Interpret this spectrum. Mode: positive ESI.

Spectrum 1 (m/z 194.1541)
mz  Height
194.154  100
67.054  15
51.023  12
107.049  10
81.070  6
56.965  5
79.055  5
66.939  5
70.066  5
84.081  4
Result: Ion formula probably C12H20NO+. Estimated probability 0.75. RT 3.5 min.
Peak formulas, by exact mass: 51.023 = C4H3+; 67.054 = C5H7+; 70.066 = C4H8N+; 79.055 = C6H7+; 81.070 = C6H9+; 84.081 = C5H10N+; 107.049 = C7H7O+ loss of C5H13N; 194.154 = C12H20NO+ (precursor)
Structure candidates for C12H19NO [M+H]+, most likely first: 1-azatricyclo[7.3.1.05,13]tridecan-2-one, O=C1CCC2CCCC3CCCN1C32 0.23; something else 0.77

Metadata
Source: Homo sapiens
Mass spectrometer: Q Exactive
Sample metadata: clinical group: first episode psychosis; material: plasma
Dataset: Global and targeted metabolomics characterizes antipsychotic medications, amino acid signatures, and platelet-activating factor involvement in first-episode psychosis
